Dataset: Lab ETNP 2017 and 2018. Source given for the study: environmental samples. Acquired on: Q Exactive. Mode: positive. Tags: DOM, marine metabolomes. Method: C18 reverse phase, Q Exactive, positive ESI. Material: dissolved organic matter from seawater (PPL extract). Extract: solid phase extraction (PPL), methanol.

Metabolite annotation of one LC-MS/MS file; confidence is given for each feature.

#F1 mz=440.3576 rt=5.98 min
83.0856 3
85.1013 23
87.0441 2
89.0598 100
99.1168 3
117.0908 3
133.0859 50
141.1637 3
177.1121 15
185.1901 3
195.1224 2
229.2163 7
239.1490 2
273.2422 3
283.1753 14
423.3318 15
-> Likely formula C22H46O7 ([M+NH4]+, ion C22H50NO7+). Confidence 1.00.
Possible structures for C22H46O7 [M+NH4]+ (probability): 0.45 CCCCCCCCCCOCCOCCOCCOCCOCCOCCO; 0.06 CC(C)CCCCCCCOCCOCCOCCOCCOCCOCCO; 0.49 something else
Annotated peaks: 85.1013: C6H13+; 89.0598: C4H9O2+; 133.0859: C6H13O3+; 177.1121: C8H17O4+; 229.2163: C14H29O2+; 283.1753: C12H27O7+; 423.3318: C22H47O7+ loss of NH3

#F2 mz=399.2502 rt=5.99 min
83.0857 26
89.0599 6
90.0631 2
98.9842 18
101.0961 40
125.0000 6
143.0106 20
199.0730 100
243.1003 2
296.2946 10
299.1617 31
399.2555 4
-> [M+H]+ of C18H39O7P. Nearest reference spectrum Tri(butoxyethyl)phosphate, CCCCOCCOP(=O)(OCCOCCCC)OCCOCCCC; the fit is partial, so an isomer is as likely.
Annotated peaks: 83.0857: C6H11+; 98.9842: H4O4P+; 101.0961: C6H13O+; 125.0000: C2H6O4P+; 143.0106: C2H8O5P+; 199.0730: C6H16O5P+; 243.1003: C8H20O6P+; 299.1617: C12H28O6P+

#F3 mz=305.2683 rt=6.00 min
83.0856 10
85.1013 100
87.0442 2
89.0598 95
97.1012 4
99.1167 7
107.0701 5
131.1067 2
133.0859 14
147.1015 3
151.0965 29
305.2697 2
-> The ion is C17H37O4+. Confidence 1.00.
Annotated peaks: 83.0856: C6H11+; 85.1013: C6H13+; 97.1012: C7H13+; 99.1167: C7H15+; 107.0701: C4H11O3+; 151.0965: C6H15O4+; 305.2697: precursor

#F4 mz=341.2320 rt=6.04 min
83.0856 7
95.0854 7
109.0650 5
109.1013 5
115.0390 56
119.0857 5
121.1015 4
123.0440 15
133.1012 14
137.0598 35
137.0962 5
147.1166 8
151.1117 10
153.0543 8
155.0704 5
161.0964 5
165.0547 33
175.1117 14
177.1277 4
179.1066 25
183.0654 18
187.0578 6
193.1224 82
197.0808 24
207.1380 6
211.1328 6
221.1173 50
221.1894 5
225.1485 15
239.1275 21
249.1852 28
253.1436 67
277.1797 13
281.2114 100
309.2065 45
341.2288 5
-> Likely formula C19H32O5 ([M+H]+, ion C19H33O5+). Confidence 0.90.
Annotated peaks: 83.0856: C6H11+; 95.0854: C7H11+; 109.0650: C7H9O+; 109.1013: C8H13+; 115.0390: C5H7O3+; 119.0857: C9H11+; 121.1015: C9H13+; 123.0440: C7H7O2+; 133.1012: C10H13+; 137.0598: C8H9O2+; 137.0962: C9H13O+; 147.1166: C11H15+; 151.1117: C10H15O+; 153.0543: C8H9O3+; 155.0704: C8H11O3+; 161.0964: C11H13O+; 165.0547: C9H9O3+; 175.1117: C12H15O+; 177.1277: C12H17O+; 179.1066: C11H15O2+; 183.0654: C9H11O4+; 193.1224: C12H17O2+; 197.0808: C10H13O4+; 207.1380: C13H19O2+; 211.1328: C12H19O3+; 221.1894: C15H25O+; 225.1485: C13H21O3+; 239.1275: C13H19O4+; 249.1852: C16H25O2+ loss of C3H8O3; 253.1436: C14H21O4+ loss of C5H12O; 277.1797: C17H25O3+ loss of C2H8O2; 281.2114: C17H29O3+ loss of C2H4O2; 309.2065: C18H29O4+ loss of CH4O; 341.2288: precursor

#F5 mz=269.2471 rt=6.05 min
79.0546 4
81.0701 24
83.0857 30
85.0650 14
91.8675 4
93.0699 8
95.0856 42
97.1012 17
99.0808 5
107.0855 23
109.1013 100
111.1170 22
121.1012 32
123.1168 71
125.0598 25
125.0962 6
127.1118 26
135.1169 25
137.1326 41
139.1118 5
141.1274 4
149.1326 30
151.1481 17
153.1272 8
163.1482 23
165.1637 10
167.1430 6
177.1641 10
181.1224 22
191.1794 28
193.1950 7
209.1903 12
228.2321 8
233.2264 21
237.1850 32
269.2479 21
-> Likely formula C17H32O2 ([M+H]+, ion C17H33O2+). Confidence 0.82.
Annotated peaks: 81.0701: C6H9+; 83.0857: C6H11+; 85.0650: C5H9O+; 93.0699: C7H9+; 95.0856: C7H11+; 97.1012: C7H13+; 99.0808: C6H11O+; 107.0855: C8H11+; 109.1013: C8H13+; 111.1170: C8H15+; 121.1012: C9H13+; 123.1168: C9H15+; 125.0962: C8H13O+; 127.1118: C8H15O+; 135.1169: C10H15+; 137.1326: C10H17+; 139.1118: C9H15O+; 151.1481: C11H19+; 153.1272: C10H17O+; 165.1637: C12H21+; 167.1430: C11H19O+; 191.1794: C14H23+ loss of C3H10O2; 193.1950: C14H25+ loss of C3H8O2; 209.1903: C14H25O+ loss of C3H8O; 233.2264: C17H29+ loss of 2 H2O; 269.2479: precursor

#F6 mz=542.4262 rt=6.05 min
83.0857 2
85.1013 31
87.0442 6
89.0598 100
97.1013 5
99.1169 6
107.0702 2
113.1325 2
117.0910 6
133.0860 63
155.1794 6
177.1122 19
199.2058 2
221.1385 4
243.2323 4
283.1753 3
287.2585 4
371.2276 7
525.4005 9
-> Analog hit: Polidocanol | CCCCCCCCCCCCOCCOCCOCCOCCOCCOCCOCCOCCOCCO | [M+NH4]+ | delta -58.0419 | -C3H6O. Formula C27H56O9, [M+NH4]+. The formula is firmer than the structure.
Annotated peaks: 83.0857: C6H11+; 85.1013: C6H13+; 87.0442: C4H7O2+; 89.0598: C4H9O2+; 97.1013: C7H13+; 99.1169: C7H15+; 107.0702: C4H11O3+; 113.1325: C8H17+; 117.0910: C6H13O2+; 133.0860: C6H13O3+; 155.1794: C11H23+; 177.1122: C8H17O4+; 199.2058: C13H27O+; 221.1385: C10H21O5+; 243.2323: C15H31O2+; 283.1753: C12H27O7+; 371.2276: C16H35O9+; 525.4005: C27H57O9+ loss of NH3

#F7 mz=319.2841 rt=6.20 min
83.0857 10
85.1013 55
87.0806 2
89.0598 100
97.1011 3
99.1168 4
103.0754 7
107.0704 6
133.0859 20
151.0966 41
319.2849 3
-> The ion is C18H39O4+. Class: Organooxygen compounds. Confidence 1.00.
Annotated peaks: 83.0857: C6H11+; 85.1013: C6H13+; 99.1168: C7H15+; 103.0754: C5H11O2+; 107.0704: C4H11O3+; 151.0966: C6H15O4+; 319.2849: precursor

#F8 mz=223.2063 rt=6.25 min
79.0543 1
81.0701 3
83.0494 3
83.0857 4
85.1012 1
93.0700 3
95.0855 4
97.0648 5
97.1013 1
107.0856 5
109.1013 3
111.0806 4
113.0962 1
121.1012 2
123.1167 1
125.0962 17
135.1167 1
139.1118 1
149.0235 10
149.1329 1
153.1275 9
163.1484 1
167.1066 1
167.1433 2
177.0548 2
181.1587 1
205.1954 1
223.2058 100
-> Likely formula C15H26O ([M+H]+, ion C15H27O+). Confidence 0.96.
Annotated peaks: 79.0543: C6H7+; 81.0701: C6H9+; 83.0494: C5H7O+; 83.0857: C6H11+; 85.1012: C6H13+; 93.0700: C7H9+; 95.0855: C7H11+; 97.0648: C6H9O+; 97.1013: C7H13+; 107.0856: C8H11+; 109.1013: C8H13+; 111.0806: C7H11O+; 113.0962: C7H13O+; 121.1012: C9H13+; 123.1167: C9H15+; 125.0962: C8H13O+ loss of C7H14; 135.1167: C10H15+ loss of C5H12O; 139.1118: C9H15O+ loss of C6H12; 149.1329: C11H17+ loss of C4H10O; 153.1275: C10H17O+ loss of C5H10; 167.1433: C11H19O+ loss of C4H8; 181.1587: C12H21O+ loss of C3H6; 205.1954: C15H25+ loss of H2O; 223.2058: precursor

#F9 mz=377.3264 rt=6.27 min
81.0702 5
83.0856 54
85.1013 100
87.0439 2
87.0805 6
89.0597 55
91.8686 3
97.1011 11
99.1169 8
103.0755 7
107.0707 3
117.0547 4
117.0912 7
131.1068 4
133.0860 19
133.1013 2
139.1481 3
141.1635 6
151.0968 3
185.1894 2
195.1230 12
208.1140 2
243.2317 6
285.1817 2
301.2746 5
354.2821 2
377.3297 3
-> Likely formula C21H44O5 ([M+H]+, ion C21H45O5+). Class: Organooxygen compounds. Confidence 0.97.
Annotated peaks: 81.0702: C6H9+; 83.0856: C6H11+; 85.1013: C6H13+; 87.0805: C5H11O+; 97.1011: C7H13+; 99.1169: C7H15+; 103.0755: C5H11O2+; 117.0912: C6H13O2+; 141.1635: C10H21+; 195.1230: C8H19O5+; 243.2317: C15H31O2+; 301.2746: C18H37O3+ loss of C3H8O2; 377.3297: precursor

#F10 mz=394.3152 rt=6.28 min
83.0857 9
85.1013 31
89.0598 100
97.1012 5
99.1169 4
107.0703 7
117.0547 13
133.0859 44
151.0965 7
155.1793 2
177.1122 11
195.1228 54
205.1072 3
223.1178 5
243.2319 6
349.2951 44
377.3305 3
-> Likely formula C20H40O6 ([M+NH4]+, ion C20H44NO6+). Confidence 0.92.
Possible structures for C20H40O6 [M+NH4]+ (probability): 0.11 CCCCCCCCCCCOCCOCCOCCOCCOC=O (in silico); 0.03 CCCCCCCCC=COCCOCCOCCOCCOCCO (in silico); 0.86 something else
Annotated peaks: 83.0857: C6H11+; 85.1013: C6H13+; 89.0598: C4H9O2+; 97.1012: C7H13+; 99.1169: C7H15+; 107.0703: C4H11O3+; 117.0547: C5H9O3+; 133.0859: C6H13O3+; 151.0965: C6H15O4+; 177.1122: C8H17O4+; 195.1228: C8H19O5+; 223.1178: C9H19O6+; 243.2319: C15H31O2+; 349.2951: C19H41O5+ loss of CH3NO

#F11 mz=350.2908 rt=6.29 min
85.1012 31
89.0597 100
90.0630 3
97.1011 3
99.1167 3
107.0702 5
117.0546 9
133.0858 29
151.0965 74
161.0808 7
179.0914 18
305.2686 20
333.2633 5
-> Likely formula C18H36O5 ([M+NH4]+, ion C18H40NO5+). Confidence 0.98.
Possible structures for C18H36O5 [M+NH4]+ (probability): 0.15 CCCCCCCCCCCOCCOCCOCCOC=O (in silico); 0.85 something else
Annotated peaks: 85.1012: C6H13+; 107.0702: C4H11O3+; 117.0546: C5H9O3+; 151.0965: C6H15O4+; 161.0808: C7H13O4+; 179.0914: C7H15O5+; 305.2686: C17H37O4+ loss of CH3NO; 333.2633: C18H37O5+ loss of NH3

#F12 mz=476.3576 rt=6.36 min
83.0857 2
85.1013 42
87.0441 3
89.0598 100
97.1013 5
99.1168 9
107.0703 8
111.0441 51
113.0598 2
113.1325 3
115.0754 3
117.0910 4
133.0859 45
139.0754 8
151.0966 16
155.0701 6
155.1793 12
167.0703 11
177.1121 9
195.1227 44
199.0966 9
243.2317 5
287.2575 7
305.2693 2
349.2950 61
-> Likely formula C25H46O7 ([M+NH4]+, ion C25H50NO7+). Confidence 0.98.
Annotated peaks: 85.1013: C6H13+; 97.1013: C7H13+; 99.1168: C7H15+; 107.0703: C4H11O3+; 111.0441: C6H7O2+; 117.0910: C6H13O2+; 139.0754: C8H11O2+; 151.0966: C6H15O4+; 155.0701: C8H11O3+; 155.1793: C11H23+; 167.0703: C9H11O3+; 195.1227: C8H19O5+; 199.0966: C10H15O4+; 243.2317: C15H31O2+; 287.2575: C17H35O3+; 349.2950: C19H41O5+

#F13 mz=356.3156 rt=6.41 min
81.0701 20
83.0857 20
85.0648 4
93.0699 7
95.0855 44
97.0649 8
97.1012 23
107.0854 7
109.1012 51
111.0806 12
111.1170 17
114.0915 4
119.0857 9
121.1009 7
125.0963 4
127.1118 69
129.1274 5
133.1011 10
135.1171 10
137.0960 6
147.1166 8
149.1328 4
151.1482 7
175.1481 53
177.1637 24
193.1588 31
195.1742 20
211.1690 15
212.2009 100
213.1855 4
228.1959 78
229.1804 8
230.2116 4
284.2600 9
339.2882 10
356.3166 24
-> The ion is C21H42NO3+. Confidence 0.94.
Annotated peaks: 81.0701: C6H9+; 83.0857: C6H11+; 85.0648: C5H9O+; 93.0699: C7H9+; 95.0855: C7H11+; 97.0649: C6H9O+; 97.1012: C7H13+; 107.0854: C8H11+; 109.1012: C8H13+; 111.0806: C7H11O+; 111.1170: C8H15+; 114.0915: C6H12NO+; 119.0857: C9H11+; 121.1009: C9H13+; 125.0963: C8H13O+; 127.1118: C8H15O+; 129.1274: C8H17O+; 133.1011: C10H13+; 135.1171: C10H15+; 137.0960: C9H13O+; 147.1166: C11H15+; 149.1328: C11H17+; 151.1482: C11H19+; 175.1481: C13H19+; 177.1637: C13H21+; 193.1588: C13H21O+; 195.1742: C13H23O+; 211.1690: C13H23O2+; 212.2009: C13H26NO+; 213.1855: C13H25O2+; 228.1959: C13H26NO2+; 229.1804: C13H25O3+; 230.2116: C13H28NO2+; 339.2882: C21H39O3+ loss of NH3; 356.3166: precursor

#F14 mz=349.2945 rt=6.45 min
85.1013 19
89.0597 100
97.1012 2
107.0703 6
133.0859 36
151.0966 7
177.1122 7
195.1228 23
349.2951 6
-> The ion is C19H41O5+. Confidence 1.00.
Annotated peaks: 85.1013: C6H13+; 107.0703: C4H11O3+; 151.0966: C6H15O4+; 195.1228: C8H19O5+; 349.2951: precursor

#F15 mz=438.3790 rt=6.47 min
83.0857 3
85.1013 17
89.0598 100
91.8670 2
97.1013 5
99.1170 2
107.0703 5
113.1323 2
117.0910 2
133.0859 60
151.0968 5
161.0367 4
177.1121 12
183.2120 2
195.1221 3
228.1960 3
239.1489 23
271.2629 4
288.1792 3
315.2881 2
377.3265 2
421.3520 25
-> Likely formula C23H48O6 ([M+NH4]+, ion C23H52NO6+). Class: Organooxygen compounds. Confidence 0.99.
Possible structures for C23H48O6 [M+NH4]+ (probability): 0.30 2-[2-[2-[2-(2-tridecoxyethoxy)ethoxy]ethoxy]ethoxy]ethanol, CCCCCCCCCCCCCOCCOCCOCCOCCOCCO; 0.70 something else
Annotated peaks: 85.1013: C6H13+; 97.1013: C7H13+; 107.0703: C4H11O3+; 151.0968: C6H15O4+; 239.1489: C10H23O6+; 421.3520: C23H49O6+ loss of NH3

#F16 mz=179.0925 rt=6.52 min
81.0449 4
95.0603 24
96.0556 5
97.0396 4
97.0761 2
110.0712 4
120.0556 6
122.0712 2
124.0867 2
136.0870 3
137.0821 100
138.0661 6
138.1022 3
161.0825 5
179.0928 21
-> The ion is C8H11N4O+. Confidence 1.00.
Annotated peaks: 95.0603: C5H7N2+ loss of C3H4N2O; 96.0556: C4H6N3+ loss of C4H5NO; 97.0396: C4H5N2O+ loss of C4H6N2; 110.0712: C5H8N3+ loss of C3H3NO; 120.0556: C6H6N3+ loss of C2H5NO; 137.0821: C6H9N4+ loss of C2H2O; 138.0661: C6H8N3O+ loss of C2H3N; 161.0825: C8H9N4+ loss of H2O; 179.0928: precursor

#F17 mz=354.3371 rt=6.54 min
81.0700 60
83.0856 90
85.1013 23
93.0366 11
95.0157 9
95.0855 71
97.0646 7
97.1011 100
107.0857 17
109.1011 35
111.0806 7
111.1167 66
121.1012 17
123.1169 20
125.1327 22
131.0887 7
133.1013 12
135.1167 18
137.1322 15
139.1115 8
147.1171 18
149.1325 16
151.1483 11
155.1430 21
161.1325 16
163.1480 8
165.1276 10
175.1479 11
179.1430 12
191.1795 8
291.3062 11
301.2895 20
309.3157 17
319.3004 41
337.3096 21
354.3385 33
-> The ion is C22H44NO2+. Confidence 0.96.
Annotated peaks: 81.0700: C6H9+; 83.0856: C6H11+; 85.1013: C6H13+; 95.0855: C7H11+; 97.0646: C6H9O+; 97.1011: C7H13+; 107.0857: C8H11+; 109.1011: C8H13+; 111.0806: C7H11O+; 111.1167: C8H15+; 121.1012: C9H13+; 123.1169: C9H15+; 125.1327: C9H17+; 133.1013: C10H13+; 135.1167: C10H15+; 137.1322: C10H17+; 139.1115: C9H15O+; 147.1171: C11H15+; 149.1325: C11H17+; 151.1483: C11H19+; 155.1430: C10H19O+; 161.1325: C12H17+; 163.1480: C12H19+; 165.1276: C11H17O+; 175.1479: C13H19+; 179.1430: C12H19O+; 191.1795: C14H23+; 301.2895: C22H37+ loss of 2 H2O + NH3; 309.3157: C21H41O+ loss of CH3NO; 319.3004: C22H39O+ loss of H2O + NH3; 337.3096: C22H41O2+ loss of NH3; 354.3385: precursor

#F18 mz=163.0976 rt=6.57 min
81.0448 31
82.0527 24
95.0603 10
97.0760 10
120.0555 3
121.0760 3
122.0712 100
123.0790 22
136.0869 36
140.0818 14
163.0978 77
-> The ion is C8H11N4+. Confidence 1.00.
Annotated peaks: 81.0448: C4H5N2+ loss of C4H6N2; 95.0603: C5H7N2+ loss of C3H4N2; 97.0760: C5H9N2+ loss of C3H2N2; 122.0712: C6H8N3+ loss of C2H3N; 123.0790: C6H9N3+•; 136.0869: C7H10N3+ loss of HCN; 163.0978: precursor
